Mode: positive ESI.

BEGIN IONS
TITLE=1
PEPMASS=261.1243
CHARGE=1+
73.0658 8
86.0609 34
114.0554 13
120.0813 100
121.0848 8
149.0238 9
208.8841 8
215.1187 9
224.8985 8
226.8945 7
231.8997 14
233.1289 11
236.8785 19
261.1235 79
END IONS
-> Likely formula C14H16N2O3 ([M+H]+, ion C14H17N2O3+). Likely class: Carboxylic acids and derivatives. Confidence 0.92. tR 0.0 min.
Annotated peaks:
73.0658 C4H9O+
86.0609 C4H8NO+
114.0554 C5H8NO2+
120.0813 C8H10N+
149.0238 C8H5O3+
215.1187 C13H15N2O+
233.1289 C13H17N2O2+
261.1235 C14H17N2O3+ precursor
Candidates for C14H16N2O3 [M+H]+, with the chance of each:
cyclo(Phe-4-Hyp), O=C1C(Cc2ccccc2)N=C(O)C2CC(O)CN12 0.20
cyclo(-L-Phe-D-6-Hyp), O=C1C(Cc2ccccc2)N=C(O)C2(O)CCCN12 0.16
not listed 0.64

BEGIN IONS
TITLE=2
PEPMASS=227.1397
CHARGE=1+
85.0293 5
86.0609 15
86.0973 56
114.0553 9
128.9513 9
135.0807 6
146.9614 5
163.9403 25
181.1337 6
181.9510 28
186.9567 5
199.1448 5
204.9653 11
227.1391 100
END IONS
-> Likely formula C11H18N2O3 ([M+H]+, ion C11H19N2O3+). Confidence 0.90. tR 0.0 min.
Annotated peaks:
85.0293 C4H5O2+
86.0609 C4H8NO+
86.0973 C5H12N+
114.0553 C5H8NO2+
135.0807 C9H11O+
181.1337 C10H17N2O+
199.1448 C10H19N2O2+
227.1391 C11H19N2O3+ precursor

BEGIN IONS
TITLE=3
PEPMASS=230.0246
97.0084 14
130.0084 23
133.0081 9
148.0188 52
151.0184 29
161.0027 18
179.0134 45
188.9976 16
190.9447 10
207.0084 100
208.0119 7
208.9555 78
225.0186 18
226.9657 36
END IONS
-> Not annotated. tR 1.3 min.

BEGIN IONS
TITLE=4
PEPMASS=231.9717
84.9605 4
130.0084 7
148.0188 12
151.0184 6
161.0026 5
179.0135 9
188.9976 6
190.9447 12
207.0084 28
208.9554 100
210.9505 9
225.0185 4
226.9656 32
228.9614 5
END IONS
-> Unknown. tR 1.3 min.

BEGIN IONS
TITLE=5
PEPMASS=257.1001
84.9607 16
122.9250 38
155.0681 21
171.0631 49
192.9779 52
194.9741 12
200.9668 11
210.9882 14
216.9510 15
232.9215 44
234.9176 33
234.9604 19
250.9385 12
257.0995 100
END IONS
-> Not annotated. tR 1.4 min.

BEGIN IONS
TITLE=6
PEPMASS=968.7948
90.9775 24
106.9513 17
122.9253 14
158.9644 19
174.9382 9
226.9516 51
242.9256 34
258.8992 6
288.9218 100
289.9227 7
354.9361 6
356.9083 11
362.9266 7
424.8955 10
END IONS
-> Unassigned. tR 1.4 min.

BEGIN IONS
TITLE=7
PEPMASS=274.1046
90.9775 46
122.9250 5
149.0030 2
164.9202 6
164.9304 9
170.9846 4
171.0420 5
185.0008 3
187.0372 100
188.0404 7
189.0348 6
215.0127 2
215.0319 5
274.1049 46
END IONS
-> Unknown. tR 1.4 min.

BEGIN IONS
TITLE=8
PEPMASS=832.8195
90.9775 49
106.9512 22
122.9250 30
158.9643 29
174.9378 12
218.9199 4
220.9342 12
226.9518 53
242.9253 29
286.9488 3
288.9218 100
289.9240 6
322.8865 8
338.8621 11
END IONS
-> No annotation. tR 1.4 min.

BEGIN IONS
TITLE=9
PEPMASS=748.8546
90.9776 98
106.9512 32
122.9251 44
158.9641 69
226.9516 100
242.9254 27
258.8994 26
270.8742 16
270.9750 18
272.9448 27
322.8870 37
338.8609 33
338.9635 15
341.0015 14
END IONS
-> No annotation. tR 1.4 min.

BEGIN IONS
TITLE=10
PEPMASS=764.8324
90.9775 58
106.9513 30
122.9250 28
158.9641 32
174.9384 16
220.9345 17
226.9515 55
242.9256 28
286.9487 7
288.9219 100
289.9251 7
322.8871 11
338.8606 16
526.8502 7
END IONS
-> Unassigned. tR 1.4 min.

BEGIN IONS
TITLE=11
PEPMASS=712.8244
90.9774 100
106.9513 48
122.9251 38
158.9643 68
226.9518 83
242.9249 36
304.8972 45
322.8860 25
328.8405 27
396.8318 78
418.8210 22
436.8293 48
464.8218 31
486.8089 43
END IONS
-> No confident match or formula. tR 1.4 min.

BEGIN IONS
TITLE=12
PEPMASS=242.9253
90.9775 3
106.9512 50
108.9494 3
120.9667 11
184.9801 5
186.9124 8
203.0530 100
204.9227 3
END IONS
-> Not annotated. tR 1.4 min.

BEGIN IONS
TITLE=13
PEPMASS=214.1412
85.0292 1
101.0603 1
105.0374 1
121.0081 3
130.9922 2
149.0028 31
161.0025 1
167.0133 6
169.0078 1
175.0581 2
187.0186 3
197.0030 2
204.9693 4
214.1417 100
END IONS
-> No confident match or formula. tR 1.5 min.

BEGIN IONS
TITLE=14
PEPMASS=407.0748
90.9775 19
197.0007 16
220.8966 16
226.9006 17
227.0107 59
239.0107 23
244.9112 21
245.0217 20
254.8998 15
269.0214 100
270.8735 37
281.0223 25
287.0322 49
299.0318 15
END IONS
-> No confident match or formula. tR 1.5 min.

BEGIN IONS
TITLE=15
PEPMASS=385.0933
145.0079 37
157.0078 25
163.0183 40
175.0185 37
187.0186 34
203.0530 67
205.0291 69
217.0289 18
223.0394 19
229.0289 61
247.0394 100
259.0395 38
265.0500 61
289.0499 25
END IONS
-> No confident match or formula. tR 1.5 min.

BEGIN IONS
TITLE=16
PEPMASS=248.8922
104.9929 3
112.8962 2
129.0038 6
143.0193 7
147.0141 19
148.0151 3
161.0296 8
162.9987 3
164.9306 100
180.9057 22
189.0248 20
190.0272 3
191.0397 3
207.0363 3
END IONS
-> No annotation. tR 1.5 min.

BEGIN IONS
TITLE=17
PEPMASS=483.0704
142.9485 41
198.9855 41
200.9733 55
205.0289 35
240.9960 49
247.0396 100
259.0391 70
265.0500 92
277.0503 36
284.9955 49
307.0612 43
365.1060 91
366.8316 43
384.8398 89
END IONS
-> No annotation. tR 1.5 min.

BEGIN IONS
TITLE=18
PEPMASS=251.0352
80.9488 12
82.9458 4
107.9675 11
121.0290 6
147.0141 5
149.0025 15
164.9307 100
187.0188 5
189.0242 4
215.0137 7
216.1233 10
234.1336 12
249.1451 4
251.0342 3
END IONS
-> Unknown. tR 1.5 min.

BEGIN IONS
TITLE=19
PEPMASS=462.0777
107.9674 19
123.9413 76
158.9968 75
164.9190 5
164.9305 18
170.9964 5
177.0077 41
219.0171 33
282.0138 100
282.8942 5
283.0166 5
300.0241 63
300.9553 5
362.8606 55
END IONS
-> No confident match or formula. tR 1.5 min.

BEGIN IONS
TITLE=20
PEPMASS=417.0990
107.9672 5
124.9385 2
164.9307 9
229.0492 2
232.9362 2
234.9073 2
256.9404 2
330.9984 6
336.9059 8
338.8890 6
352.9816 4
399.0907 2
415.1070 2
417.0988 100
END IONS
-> Unknown. tR 1.5 min.

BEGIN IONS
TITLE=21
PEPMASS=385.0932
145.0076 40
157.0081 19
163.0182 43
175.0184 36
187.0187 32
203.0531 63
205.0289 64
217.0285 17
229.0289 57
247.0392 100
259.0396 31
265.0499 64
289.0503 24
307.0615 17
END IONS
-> Not annotated. tR 1.6 min.

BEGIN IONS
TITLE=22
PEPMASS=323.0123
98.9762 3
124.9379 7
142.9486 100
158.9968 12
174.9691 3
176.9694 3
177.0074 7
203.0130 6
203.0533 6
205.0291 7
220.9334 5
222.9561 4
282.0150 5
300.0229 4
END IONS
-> Unknown. tR 1.7 min.

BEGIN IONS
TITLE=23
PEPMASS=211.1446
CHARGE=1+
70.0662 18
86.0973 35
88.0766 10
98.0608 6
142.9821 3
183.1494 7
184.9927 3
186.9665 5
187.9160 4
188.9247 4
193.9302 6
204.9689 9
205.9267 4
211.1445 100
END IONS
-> Likely formula C11H18N2O2 ([M+H]+, ion C11H19N2O2+). Confidence 0.94. tR 1.8 min.
Annotated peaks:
70.0662 C4H8N+
86.0973 C5H12N+
88.0766 C4H10NO+
98.0608 C5H8NO+
183.1494 C10H19N2O+
211.1445 C11H19N2O2+ precursor
Candidates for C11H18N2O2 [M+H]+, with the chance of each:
Cyclo(proline-leucine), CC(C)CC1NC(=O)C2CCCN2C1=O 0.18
not listed 0.82

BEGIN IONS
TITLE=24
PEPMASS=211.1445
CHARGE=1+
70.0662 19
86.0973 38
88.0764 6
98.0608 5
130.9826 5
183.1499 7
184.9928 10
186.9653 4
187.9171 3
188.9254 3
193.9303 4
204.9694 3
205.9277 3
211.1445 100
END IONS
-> Likely formula C11H18N2O2 ([M+H]+, ion C11H19N2O2+). Confidence 0.95. tR 2.0 min.
Annotated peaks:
70.0662 C4H8N+
86.0973 C5H12N+
88.0764 C4H10NO+
98.0608 C5H8NO+
183.1499 C10H19N2O+
211.1445 C11H19N2O2+ precursor
Candidates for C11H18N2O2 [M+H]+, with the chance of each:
Cyclo(proline-leucine), CC(C)CC1NC(=O)C2CCCN2C1=O 0.19
not listed 0.81

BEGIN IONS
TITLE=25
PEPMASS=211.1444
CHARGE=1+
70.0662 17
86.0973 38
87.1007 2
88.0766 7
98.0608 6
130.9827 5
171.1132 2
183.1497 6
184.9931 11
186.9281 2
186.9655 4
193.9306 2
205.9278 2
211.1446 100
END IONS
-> Likely formula C11H18N2O2 ([M+H]+, ion C11H19N2O2+). Confidence 0.97. tR 2.1 min.
Annotated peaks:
70.0662 C4H8N+
86.0973 C5H12N+
88.0766 C4H10NO+
98.0608 C5H8NO+
171.1132 C8H15N2O2+
183.1497 C10H19N2O+
211.1446 C11H19N2O2+ precursor
Candidates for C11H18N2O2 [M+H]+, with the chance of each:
Cyclo(proline-leucine), CC(C)CC1NC(=O)C2CCCN2C1=O 0.19
not listed 0.81

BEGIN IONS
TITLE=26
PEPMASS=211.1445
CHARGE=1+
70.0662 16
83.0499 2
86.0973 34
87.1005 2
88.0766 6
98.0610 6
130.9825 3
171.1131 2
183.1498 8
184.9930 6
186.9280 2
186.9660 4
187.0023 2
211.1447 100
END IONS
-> Likely formula C11H18N2O2 ([M+H]+, ion C11H19N2O2+). Confidence 0.97. tR 2.5 min.
Annotated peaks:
70.0662 C4H8N+
83.0499 C5H7O+
86.0973 C5H12N+
88.0766 C4H10NO+
98.0610 C5H8NO+
171.1131 C8H15N2O2+
183.1498 C10H19N2O+
211.1447 C11H19N2O2+ precursor
Candidates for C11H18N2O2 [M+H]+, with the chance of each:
Cyclo(proline-leucine), CC(C)CC1NC(=O)C2CCCN2C1=O 0.19
not listed 0.81

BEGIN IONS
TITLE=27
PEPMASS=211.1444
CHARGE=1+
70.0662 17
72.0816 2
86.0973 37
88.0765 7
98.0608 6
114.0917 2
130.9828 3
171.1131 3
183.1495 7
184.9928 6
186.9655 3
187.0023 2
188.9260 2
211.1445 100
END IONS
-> Likely formula C11H18N2O2 ([M+H]+, ion C11H19N2O2+). Confidence 0.96. tR 2.7 min.
Annotated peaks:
70.0662 C4H8N+
72.0816 C4H10N+
86.0973 C5H12N+
88.0765 C4H10NO+
98.0608 C5H8NO+
114.0917 C6H12NO+
171.1131 C8H15N2O2+
183.1495 C10H19N2O+
211.1445 C11H19N2O2+ precursor
Candidates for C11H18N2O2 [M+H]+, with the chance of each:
Cyclo(proline-leucine), CC(C)CC1NC(=O)C2CCCN2C1=O 0.19
not listed 0.81

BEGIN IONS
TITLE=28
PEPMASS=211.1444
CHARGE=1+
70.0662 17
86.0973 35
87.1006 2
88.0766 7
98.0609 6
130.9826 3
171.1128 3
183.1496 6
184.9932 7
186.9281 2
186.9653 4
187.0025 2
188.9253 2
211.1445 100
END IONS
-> Likely formula C11H18N2O2 ([M+H]+, ion C11H19N2O2+). Confidence 0.97. tR 2.8 min.
Annotated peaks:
70.0662 C4H8N+
86.0973 C5H12N+
88.0766 C4H10NO+
98.0609 C5H8NO+
171.1128 C8H15N2O2+
183.1496 C10H19N2O+
211.1445 C11H19N2O2+ precursor
Candidates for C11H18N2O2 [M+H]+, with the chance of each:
Cyclo(proline-leucine), CC(C)CC1NC(=O)C2CCCN2C1=O 0.19
not listed 0.81

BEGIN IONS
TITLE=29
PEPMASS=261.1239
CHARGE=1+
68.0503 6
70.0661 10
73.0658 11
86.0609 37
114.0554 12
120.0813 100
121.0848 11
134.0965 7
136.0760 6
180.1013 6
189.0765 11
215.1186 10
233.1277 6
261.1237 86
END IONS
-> Likely formula C14H16N2O3 ([M+H]+, ion C14H17N2O3+). Confidence 0.97. tR 3.0 min.
Annotated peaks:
68.0503 C4H6N+
70.0661 C4H8N+
73.0658 C4H9O+
86.0609 C4H8NO+
114.0554 C5H8NO2+
120.0813 C8H10N+
134.0965 C9H12N+
136.0760 C8H10NO+
215.1186 C13H15N2O+
261.1237 C14H17N2O3+ precursor
Candidates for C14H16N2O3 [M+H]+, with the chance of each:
cyclo(Phe-4-Hyp), O=C1C(Cc2ccccc2)N=C(O)C2CC(O)CN12 0.21
cyclo(-L-Phe-D-6-Hyp), O=C1C(Cc2ccccc2)N=C(O)C2(O)CCCN12 0.16
not listed 0.63

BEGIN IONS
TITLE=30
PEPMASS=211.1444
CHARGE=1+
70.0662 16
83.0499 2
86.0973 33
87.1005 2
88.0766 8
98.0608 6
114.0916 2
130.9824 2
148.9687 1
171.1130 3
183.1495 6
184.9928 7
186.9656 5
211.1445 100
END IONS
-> Likely formula C11H18N2O2 ([M+H]+, ion C11H19N2O2+). Confidence 0.98. tR 3.0 min.
Annotated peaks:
70.0662 C4H8N+
83.0499 C5H7O+
86.0973 C5H12N+
88.0766 C4H10NO+
98.0608 C5H8NO+
114.0916 C6H12NO+
171.1130 C8H15N2O2+
183.1495 C10H19N2O+
211.1445 C11H19N2O2+ precursor
Candidates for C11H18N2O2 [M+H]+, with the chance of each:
Cyclo(proline-leucine), CC(C)CC1NC(=O)C2CCCN2C1=O 0.19
not listed 0.81

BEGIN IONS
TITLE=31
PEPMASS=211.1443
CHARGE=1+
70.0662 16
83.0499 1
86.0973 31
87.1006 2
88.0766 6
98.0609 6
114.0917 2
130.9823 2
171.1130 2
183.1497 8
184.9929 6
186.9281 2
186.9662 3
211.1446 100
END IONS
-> Likely formula C11H18N2O2 ([M+H]+, ion C11H19N2O2+). Confidence 0.97. tR 3.2 min.
Annotated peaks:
70.0662 C4H8N+
83.0499 C5H7O+
86.0973 C5H12N+
88.0766 C4H10NO+
98.0609 C5H8NO+
114.0917 C6H12NO+
171.1130 C8H15N2O2+
183.1497 C10H19N2O+
211.1446 C11H19N2O2+ precursor
Candidates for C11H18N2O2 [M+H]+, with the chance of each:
Cyclo(proline-leucine), CC(C)CC1NC(=O)C2CCCN2C1=O 0.19
not listed 0.81

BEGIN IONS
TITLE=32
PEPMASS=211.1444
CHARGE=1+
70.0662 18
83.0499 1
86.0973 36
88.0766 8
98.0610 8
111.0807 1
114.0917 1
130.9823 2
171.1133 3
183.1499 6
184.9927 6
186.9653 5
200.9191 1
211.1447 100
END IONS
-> Likely formula C11H18N2O2 ([M+H]+, ion C11H19N2O2+). Confidence 0.97. tR 3.4 min.
Annotated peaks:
70.0662 C4H8N+
86.0973 C5H12N+
88.0766 C4H10NO+
98.0610 C5H8NO+
171.1133 C8H15N2O2+
183.1499 C10H19N2O+
211.1447 C11H19N2O2+ precursor
Candidates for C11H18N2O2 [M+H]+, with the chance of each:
Cyclo(proline-leucine), CC(C)CC1NC(=O)C2CCCN2C1=O 0.19
not listed 0.81

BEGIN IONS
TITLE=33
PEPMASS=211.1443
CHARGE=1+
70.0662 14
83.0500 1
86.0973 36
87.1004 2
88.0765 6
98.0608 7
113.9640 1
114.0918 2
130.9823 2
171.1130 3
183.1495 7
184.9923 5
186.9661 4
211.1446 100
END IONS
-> Likely formula C11H18N2O2 ([M+H]+, ion C11H19N2O2+). Confidence 0.97. tR 3.5 min.
Annotated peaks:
70.0662 C4H8N+
83.0500 C5H7O+
86.0973 C5H12N+
88.0765 C4H10NO+
98.0608 C5H8NO+
114.0918 C6H12NO+
171.1130 C8H15N2O2+
183.1495 C10H19N2O+
211.1446 C11H19N2O2+ precursor
Candidates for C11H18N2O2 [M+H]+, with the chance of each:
Cyclo(proline-leucine), CC(C)CC1NC(=O)C2CCCN2C1=O 0.19
not listed 0.81

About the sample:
Instrument: Q Exactive
Run type: blank
Project: Fusarium
